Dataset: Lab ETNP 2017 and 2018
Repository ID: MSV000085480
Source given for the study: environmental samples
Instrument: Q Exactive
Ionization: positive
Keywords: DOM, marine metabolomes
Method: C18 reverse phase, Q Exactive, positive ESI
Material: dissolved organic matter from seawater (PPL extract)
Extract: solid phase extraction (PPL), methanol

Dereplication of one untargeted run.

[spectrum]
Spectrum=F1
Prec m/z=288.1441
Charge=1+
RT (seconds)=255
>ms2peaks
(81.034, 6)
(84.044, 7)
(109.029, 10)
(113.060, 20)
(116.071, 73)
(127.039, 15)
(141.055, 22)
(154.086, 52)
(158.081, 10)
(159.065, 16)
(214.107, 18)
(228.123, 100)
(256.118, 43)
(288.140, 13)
The ion is C13H22NO6+. Likely class: Carboxylic acids and derivatives. Confidence 0.96.
Assigned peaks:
81.034 C5H5O+
84.044 C4H6NO+
109.029 C6H5O2+
113.060 C6H9O2+
116.071 C5H10NO2+
127.039 C6H7O3+
141.055 C7H9O3+
154.086 C8H12NO2+
158.081 C7H12NO3+
159.065 C7H11O4+
214.107 C10H16NO4+
228.123 C11H18NO4+
256.118 C12H18NO5+

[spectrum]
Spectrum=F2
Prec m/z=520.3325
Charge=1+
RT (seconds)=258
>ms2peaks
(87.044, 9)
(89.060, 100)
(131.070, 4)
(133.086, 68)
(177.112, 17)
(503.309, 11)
[M+NH4]+ of undecaethylene glycol (C22H46O12); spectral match. OCCOCCOCCOCCOCCOCCOCCOCCOCCOCCOCCO.
Assigned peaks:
87.044 C4H7O2+
89.060 C4H9O2+ (*CCOCCO)
131.070 C6H11O3+
133.086 C6H13O3+ (*CCOCCOCCO)
177.112 C8H17O4+ (*CCOCCOCCOCCO)

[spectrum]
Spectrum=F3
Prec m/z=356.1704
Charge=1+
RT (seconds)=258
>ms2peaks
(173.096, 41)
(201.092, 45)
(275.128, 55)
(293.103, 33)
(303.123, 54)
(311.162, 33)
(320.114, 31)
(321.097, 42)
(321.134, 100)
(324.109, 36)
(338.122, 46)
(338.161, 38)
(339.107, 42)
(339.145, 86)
The ion is C17H26NO7+. Confidence 0.97.
Assigned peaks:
173.096 C12H13O+
275.128 C16H19O4+
303.123 C17H19O5+
321.134 C17H21O6+
338.161 C17H24NO6+
339.145 C17H23O7+

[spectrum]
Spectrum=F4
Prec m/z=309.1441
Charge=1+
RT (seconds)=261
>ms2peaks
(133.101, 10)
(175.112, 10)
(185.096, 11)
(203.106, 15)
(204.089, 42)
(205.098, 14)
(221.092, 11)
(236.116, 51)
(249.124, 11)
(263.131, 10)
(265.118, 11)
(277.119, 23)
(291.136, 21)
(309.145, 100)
C15H21N2O5+; most likely C15H20N2O5 as [M+H]+. No structure assigned. Confidence 0.82.
Assigned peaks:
133.101 C10H13+
175.112 C12H15O+
185.096 C13H13O+
203.106 C13H15O2+
204.089 C11H12N2O2+•
205.098 C11H13N2O2+
221.092 C11H13N2O3+
236.116 C12H16N2O3+•
249.124 C13H17N2O3+
265.118 C13H17N2O4+
277.119 C14H17N2O4+
309.145 C15H21N2O5+ (precursor)

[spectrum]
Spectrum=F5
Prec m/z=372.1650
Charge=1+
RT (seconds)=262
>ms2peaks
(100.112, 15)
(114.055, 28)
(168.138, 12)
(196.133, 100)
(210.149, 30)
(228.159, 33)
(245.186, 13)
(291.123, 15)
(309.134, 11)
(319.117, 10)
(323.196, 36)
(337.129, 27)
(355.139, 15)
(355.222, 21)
The ion is C17H26NO8+. Confidence 0.99.
Assigned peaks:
168.138 C10H18NO+
196.133 C11H18NO2+
210.149 C12H20NO2+
228.159 C12H22NO3+
291.123 C16H19O5+
309.134 C16H21O6+
319.117 C17H19O6+
337.129 C17H21O7+
355.139 C17H23O8+

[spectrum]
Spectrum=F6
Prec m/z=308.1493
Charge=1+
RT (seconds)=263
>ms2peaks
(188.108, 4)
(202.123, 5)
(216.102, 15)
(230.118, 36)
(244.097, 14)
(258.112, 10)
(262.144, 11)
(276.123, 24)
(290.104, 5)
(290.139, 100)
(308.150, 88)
The ion is C16H22NO5+. Confidence 1.00.
Assigned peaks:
188.108 C12H14NO+
202.123 C13H16NO+
216.102 C13H14NO2+
230.118 C14H16NO2+
244.097 C14H14NO3+
258.112 C15H16NO3+
262.144 C15H20NO3+
276.123 C15H18NO4+
290.139 C16H20NO4+
308.150 C16H22NO5+ (precursor)

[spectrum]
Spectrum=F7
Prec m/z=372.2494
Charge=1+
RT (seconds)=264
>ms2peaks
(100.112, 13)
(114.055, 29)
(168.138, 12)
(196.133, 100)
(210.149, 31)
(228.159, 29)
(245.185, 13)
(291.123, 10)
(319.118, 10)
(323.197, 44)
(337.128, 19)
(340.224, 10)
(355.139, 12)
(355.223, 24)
C18H34N3O5+; most likely C18H33N3O5 as [M+H]+. No structure assigned. Confidence 0.92.
Assigned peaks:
100.112 C6H14N+
114.055 C5H8NO2+
168.138 C10H18NO+
196.133 C11H18NO2+
210.149 C12H20NO2+
228.159 C12H22NO3+
245.185 C12H25N2O3+
323.197 C17H27N2O4+
355.223 C18H31N2O5+

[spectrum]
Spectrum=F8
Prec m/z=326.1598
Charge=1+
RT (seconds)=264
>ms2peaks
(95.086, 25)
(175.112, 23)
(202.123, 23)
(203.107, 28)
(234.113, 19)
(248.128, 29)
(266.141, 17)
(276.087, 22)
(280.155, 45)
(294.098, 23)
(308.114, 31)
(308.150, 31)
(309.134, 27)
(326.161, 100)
The ion is C16H24NO6+. Confidence 1.00.
Assigned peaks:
95.086 C7H11+
175.112 C12H15O+
202.123 C13H16NO+
203.107 C13H15O2+
234.113 C13H16NO3+
248.128 C14H18NO3+
280.155 C15H22NO4+
308.150 C16H22NO5+
326.161 C16H24NO6+ (precursor)

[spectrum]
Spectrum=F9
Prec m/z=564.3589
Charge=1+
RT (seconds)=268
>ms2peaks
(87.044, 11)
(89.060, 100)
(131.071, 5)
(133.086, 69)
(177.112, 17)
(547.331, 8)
C24H50O13, [M+NH4]+: dodecaethylene glycol or an isomer (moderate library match). C(COCCOCCOCCOCCOCCO)OCCOCCOCCOCCOCCOCCO.
Assigned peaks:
87.044 C4H7O2+
89.060 C4H9O2+
131.071 C6H11O3+
133.086 C6H13O3+
177.112 C8H17O4+
547.331 C24H51O13+

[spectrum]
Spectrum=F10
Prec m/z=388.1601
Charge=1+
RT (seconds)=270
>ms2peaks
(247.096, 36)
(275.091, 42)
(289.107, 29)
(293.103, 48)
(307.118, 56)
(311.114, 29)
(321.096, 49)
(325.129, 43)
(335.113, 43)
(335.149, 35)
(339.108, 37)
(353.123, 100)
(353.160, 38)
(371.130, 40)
C17H26NO9+; most likely C17H22O9 as [M+NH4]+. No structure assigned. Confidence 0.96.
Assigned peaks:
247.096 C14H15O4+
275.091 C15H15O5+
289.107 C16H17O5+
293.103 C15H17O6+
307.118 C16H19O6+
321.096 C16H17O7+
325.129 C16H21O7+
335.113 C17H19O7+
339.108 C16H19O8+
353.123 C17H21O8+

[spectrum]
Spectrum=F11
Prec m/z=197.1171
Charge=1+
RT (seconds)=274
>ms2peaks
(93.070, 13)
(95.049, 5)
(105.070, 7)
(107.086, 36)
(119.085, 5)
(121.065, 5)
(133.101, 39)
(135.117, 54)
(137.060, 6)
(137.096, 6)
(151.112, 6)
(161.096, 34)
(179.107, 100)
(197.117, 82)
Level 2: Loliolide | C11H16O3 | [M+H]+ | C12=CC(=O)OC1(C)CC(O)CC2(C)C A positional isomer or stereoisomer could give the same spectrum. (Benzofurans).
Assigned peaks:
93.070 C7H9+
95.049 C6H7O+
105.070 C8H9+
107.086 C8H11+
119.085 C9H11+
121.065 C8H9O+
133.101 C10H13+
135.117 C10H15+
137.060 C8H9O2+
137.096 C9H13O+
151.112 C10H15O+
161.096 C11H13O+
179.107 C11H15O2+
197.117 C11H17O3+ (precursor)

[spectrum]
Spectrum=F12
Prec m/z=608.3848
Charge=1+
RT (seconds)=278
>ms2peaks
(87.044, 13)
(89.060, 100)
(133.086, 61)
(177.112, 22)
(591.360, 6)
[M+NH4]+ of C26H54O14. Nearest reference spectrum HO-PEG13-OH, OCCOCCOCCOCCOCCOCCOCCOCCOCCOCCOCCOCCOCCO; the fit is partial, so an isomer is as likely.
Assigned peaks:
87.044 C4H7O2+
89.060 C4H9O2+
133.086 C6H13O3+
177.112 C8H17O4+

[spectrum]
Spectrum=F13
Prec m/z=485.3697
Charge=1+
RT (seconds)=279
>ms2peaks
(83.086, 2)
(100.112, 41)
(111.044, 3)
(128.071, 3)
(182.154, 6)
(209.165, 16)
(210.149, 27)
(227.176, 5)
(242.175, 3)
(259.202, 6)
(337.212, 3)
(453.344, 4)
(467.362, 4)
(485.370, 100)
C25H49N4O5+; most likely C25H48N4O5 as [M+H]+. No structure assigned. Likely class: Carboxylic acids and derivatives. Confidence 0.98.
Assigned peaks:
83.086 C6H11+
100.112 C6H14N+
111.044 C6H7O2+
128.071 C6H10NO2+
182.154 C11H20NO+
209.165 C12H21N2O+
210.149 C12H20NO2+
227.176 C12H23N2O2+
242.175 C13H24NO3+
259.202 C13H27N2O3+
453.344 C24H45N4O4+
485.370 C25H49N4O5+ (precursor)

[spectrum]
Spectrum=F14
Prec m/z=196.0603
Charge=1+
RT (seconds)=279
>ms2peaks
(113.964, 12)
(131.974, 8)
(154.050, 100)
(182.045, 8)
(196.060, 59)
The ion is C9H10NO4+. Confidence 1.00.
Assigned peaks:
154.050 C7H8NO3+
182.045 C8H8NO4+
196.060 C9H10NO4+ (precursor)

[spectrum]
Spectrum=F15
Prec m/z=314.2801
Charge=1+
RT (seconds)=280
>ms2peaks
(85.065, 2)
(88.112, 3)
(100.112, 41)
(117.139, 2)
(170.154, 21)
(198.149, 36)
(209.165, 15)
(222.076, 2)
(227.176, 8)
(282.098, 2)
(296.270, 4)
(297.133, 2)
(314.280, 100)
C17H36N3O2+; most likely C17H35N3O2 as [M+H]+. No structure assigned. Confidence 0.97.
Ranked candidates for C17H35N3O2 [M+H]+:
CCCCCNC(=O)CCCCC(=O)NCCCCCCN (in silico) (20%)
none of these (80%)
Assigned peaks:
85.065 C5H9O+
88.112 C5H14N+
100.112 C6H14N+
117.139 C6H17N2+
170.154 C10H20NO+
198.149 C11H20NO2+
227.176 C12H23N2O2+
296.270 C17H34N3O+
314.280 C17H36N3O2+ (precursor)

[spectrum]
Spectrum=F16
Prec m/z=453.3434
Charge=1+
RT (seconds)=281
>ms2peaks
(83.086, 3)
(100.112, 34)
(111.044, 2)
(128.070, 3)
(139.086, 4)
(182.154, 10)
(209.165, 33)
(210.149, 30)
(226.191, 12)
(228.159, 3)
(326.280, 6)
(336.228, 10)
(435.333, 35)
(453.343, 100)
The ion is C24H45N4O4+. Likely class: Lactams. Confidence 1.00.
Assigned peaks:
83.086 C6H11+
100.112 C6H14N+
111.044 C6H7O2+
128.070 C6H10NO2+
139.086 C7H11N2O+
182.154 C11H20NO+
209.165 C12H21N2O+
210.149 C12H20NO2+
226.191 C12H24N3O+
228.159 C12H22NO3+
326.280 C18H36N3O2+
336.228 C18H30N3O3+
435.333 C24H43N4O3+
453.343 C24H45N4O4+ (precursor)

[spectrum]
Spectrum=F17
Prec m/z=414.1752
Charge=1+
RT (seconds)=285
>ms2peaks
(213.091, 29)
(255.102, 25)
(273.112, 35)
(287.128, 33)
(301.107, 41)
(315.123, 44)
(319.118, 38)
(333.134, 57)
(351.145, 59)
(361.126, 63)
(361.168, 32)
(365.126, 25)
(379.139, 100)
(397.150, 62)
C19H28NO9+; most likely C19H24O9 as [M+NH4]+. No structure assigned. Confidence 0.95.
Assigned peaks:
213.091 C14H13O2+
255.102 C16H15O3+
273.112 C16H17O4+
287.128 C17H19O4+
301.107 C17H17O5+
315.123 C18H19O5+
319.118 C17H19O6+
333.134 C18H21O6+
351.145 C18H23O7+
379.139 C19H23O8+
397.150 C19H25O9+

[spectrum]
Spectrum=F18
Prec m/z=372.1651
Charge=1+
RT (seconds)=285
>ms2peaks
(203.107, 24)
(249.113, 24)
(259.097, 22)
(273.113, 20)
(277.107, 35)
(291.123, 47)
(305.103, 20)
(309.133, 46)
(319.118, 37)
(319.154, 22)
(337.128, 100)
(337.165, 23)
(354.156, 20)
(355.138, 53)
The ion is C17H26NO8+. Confidence 1.00.
Assigned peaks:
203.107 C13H15O2+
249.113 C14H17O4+
259.097 C15H15O4+
273.113 C16H17O4+
277.107 C15H17O5+
291.123 C16H19O5+
305.103 C16H17O6+
309.133 C16H21O6+
319.118 C17H19O6+
337.128 C17H21O7+
354.156 C17H24NO7+
355.138 C17H23O8+

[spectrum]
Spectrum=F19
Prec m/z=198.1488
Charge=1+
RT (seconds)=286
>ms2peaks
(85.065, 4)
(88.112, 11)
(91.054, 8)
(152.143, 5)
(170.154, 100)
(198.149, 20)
The ion is C11H20NO2+. Confidence 1.00.
Assigned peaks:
85.065 C5H9O+
88.112 C5H14N+
91.054 C7H7+
152.143 C10H18N+
170.154 C10H20NO+
198.149 C11H20NO2+ (precursor)

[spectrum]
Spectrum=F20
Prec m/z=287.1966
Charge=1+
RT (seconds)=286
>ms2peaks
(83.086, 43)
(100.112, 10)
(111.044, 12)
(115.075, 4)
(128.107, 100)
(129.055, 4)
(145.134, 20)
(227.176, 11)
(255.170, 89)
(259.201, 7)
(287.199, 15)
The ion is C14H27N2O4+. Confidence 1.00.
Assigned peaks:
83.086 C6H11+
100.112 C6H14N+
111.044 C6H7O2+
115.075 C6H11O2+
128.107 C7H14NO+
129.055 C6H9O3+
145.134 C7H17N2O+
227.176 C12H23N2O2+
255.170 C13H23N2O3+
259.201 C13H27N2O3+
287.199 C14H27N2O4+ (precursor)
